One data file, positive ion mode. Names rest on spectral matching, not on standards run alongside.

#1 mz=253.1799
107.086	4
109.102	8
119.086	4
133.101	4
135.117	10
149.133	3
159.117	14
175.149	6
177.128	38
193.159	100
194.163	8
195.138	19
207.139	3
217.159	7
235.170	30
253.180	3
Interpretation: C15H25O3+; most likely C15H24O3 as [M+H]+. No structure assigned. Confidence 0.92. Elutes at 9.2 min.
Annotated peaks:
109.102 = C8H13+
135.117 = C10H15+
159.117 = C12H15+ (loss of C3H10O3)
175.149 = C13H19+ (loss of C2H6O3)
177.128 = C12H17O+ (loss of C3H8O2)
193.159 = C13H21O+ (loss of C2H4O2)
195.138 = C12H19O2+ (loss of C3H6O)
217.159 = C15H21O+ (loss of 2 H2O)
235.170 = C15H23O2+ (loss of H2O)
253.180 = C15H25O3+ (precursor)

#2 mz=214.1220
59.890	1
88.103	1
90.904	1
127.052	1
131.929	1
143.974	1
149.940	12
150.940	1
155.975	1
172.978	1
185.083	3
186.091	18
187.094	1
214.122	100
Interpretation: Composition C14H16NO+; not identified further. Confidence 0.98. Elutes at 9.6 min.
Annotated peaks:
185.083 = C12H11NO+•
186.091 = C12H12NO+ (loss of C2H4)
214.122 = C14H16NO+ (precursor)

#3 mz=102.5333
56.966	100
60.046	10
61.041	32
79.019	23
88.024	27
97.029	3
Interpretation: Unassigned. Elutes at 10.3 min.

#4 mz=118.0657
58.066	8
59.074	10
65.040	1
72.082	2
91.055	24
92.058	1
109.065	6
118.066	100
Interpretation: Composition C8H8N+; not identified further. Confidence 1.00. Elutes at 10.3 min.
Annotated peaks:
65.040 = C5H5+ (loss of C3H3N)
91.055 = C7H7+ (loss of HCN)
118.066 = C8H8N+ (precursor)

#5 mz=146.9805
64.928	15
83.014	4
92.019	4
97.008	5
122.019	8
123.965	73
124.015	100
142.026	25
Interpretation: Unknown. Elutes at 9.3 min.

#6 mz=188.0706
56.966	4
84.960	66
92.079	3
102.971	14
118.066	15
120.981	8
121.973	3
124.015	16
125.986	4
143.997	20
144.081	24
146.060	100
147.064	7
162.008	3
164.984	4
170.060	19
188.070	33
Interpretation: Composition C11H10NO2+; not identified further. Confidence 0.98. Elutes at 9.2 min.
Annotated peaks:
118.066 = C8H8N+ (loss of C3H2O2)
144.081 = C10H10N+ (loss of CO2)
146.060 = C9H8NO+ (loss of C2H2O)
170.060 = C11H8NO+ (loss of H2O)
188.070 = C11H10NO2+ (precursor)

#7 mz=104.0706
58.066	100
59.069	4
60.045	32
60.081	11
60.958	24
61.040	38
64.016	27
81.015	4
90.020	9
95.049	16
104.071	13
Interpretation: C4H10NO2+; most likely C4H9NO2 as [M+H]+. No structure assigned. Confidence 0.99. Elutes at 10.3 min.
Annotated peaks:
58.066 = C3H8N+ (loss of CH2O2)
60.045 = C2H6NO+ (loss of C2H4O)
60.081 = C3H10N+ (loss of CO2)
104.071 = C4H10NO2+ (precursor)
Candidates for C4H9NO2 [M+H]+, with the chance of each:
0.23 2-aminobutyric acid, CCC(N)C(=O)O
0.05 Dimethylglycine, CN(C)CC(=O)O
0.04 N-Methyl-alanine, CNC(C)C(=O)O
0.04 N-Ethylglycine, CCNCC(=O)O
0.64 other

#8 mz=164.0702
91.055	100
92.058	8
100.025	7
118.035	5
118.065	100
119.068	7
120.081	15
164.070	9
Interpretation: Composition C9H10NO2+; not identified further. Confidence 1.00. Elutes at 10.3 min.
Annotated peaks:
91.055 = C7H7+ (loss of C2H3NO2)
118.065 = C8H8N+ (loss of CH2O2)
120.081 = C8H10N+ (loss of CO2)
164.070 = C9H10NO2+ (precursor)

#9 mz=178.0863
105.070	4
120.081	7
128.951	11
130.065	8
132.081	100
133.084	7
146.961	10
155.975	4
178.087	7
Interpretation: C10H12NO2+; most likely C10H11NO2 as [M+H]+. No structure assigned. Confidence 0.94. Elutes at 8.9 min.
Annotated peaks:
105.070 = C8H9+ (loss of C2H3NO2)
120.081 = C8H10N+ (loss of C2H2O2)
130.065 = C9H8N+ (loss of CH4O2)
132.081 = C9H10N+ (loss of CH2O2)
178.087 = C10H12NO2+ (precursor)
Candidates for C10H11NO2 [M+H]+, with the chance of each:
0.44 1,2,3,4-tetrahydroquinoline-2-carboxylic acid, O=C(O)C1CCc2ccccc2N1
0.04 1,2,3,4-tetrahydroquinolin-2-yl formate, O=COC1CCc2ccccc2N1
0.52 other

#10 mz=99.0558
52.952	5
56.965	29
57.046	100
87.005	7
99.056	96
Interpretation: C4H7N2O+; most likely C4H6N2O as [M+H]+. No structure assigned. Confidence 0.95. Elutes at 9.1 min.
Annotated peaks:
57.046 = C2H5N2+ (loss of C2H2O)
99.056 = C4H7N2O+ (precursor)
Candidates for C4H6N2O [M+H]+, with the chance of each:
0.12 3,5-dimethyl-1,2,4-oxadiazole, Cc1noc(C)n1
0.88 other

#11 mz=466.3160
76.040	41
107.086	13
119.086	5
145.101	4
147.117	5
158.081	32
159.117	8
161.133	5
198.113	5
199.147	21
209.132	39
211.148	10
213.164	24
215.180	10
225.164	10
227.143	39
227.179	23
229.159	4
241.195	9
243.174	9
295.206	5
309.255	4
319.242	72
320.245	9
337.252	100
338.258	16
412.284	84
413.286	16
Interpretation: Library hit: glycocholic acid; C26H43NO6; [M+H]+; CC(CCC(=O)NCC(=O)O)C1CCC2C3C(O)CC4CC(O)CCC4(C)C3CC(O)C12C. Elutes at 10.5 min.
Annotated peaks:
76.040 = C2H6NO2+
107.086 = C8H11+
119.086 = C9H11+
145.101 = C11H13+
147.117 = C11H15+
158.081 = C7H12NO3+ (*C(C)CCC(=O)NCC(=O)O)
159.117 = C12H15+
161.133 = C12H17+
209.132 = C16H17+
211.148 = C16H19+
213.164 = C16H21+
215.180 = C16H23+
225.164 = C17H21+
227.143 = C16H19O+
227.179 = C17H23+
229.159 = C16H21O+
241.195 = C18H25+
319.242 = C24H31+
337.252 = C24H33O+
412.284 = C26H38NO3+ (loss of 3 H2O)

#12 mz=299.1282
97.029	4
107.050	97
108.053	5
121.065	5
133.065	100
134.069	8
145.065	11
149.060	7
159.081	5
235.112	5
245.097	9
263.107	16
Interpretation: [M+H]+ of Enterolactone (C18H18O4); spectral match. O=C1OCC(Cc2cccc(O)c2)C1Cc1cccc(O)c1 Regioisomers cannot be ruled out by MS2. Elutes at 9.7 min.
Annotated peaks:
107.050 = C7H7O+ (*Cc1cccc(O)c1)
121.065 = C8H9O+
133.065 = C9H9O+
145.065 = C10H9O+
149.060 = C9H9O2+
159.081 = C11H11O+
235.112 = C17H15O+ (loss of CH2O2 + H2O)
245.097 = C18H13O+ (loss of 3 H2O)
263.107 = C18H15O2+ (loss of 2 H2O)

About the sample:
Species: Equus caballus
Study design: Plasma from Arabian horses with equine metabolic syndrome (obesity, hyperinsulinemia) and matched controls was profiled by untargeted LC-MS to find metabolic markers. Groups are control, EMS and EMS treated.
Method: dd-MS2 acquisition
Material: blood plasma
Data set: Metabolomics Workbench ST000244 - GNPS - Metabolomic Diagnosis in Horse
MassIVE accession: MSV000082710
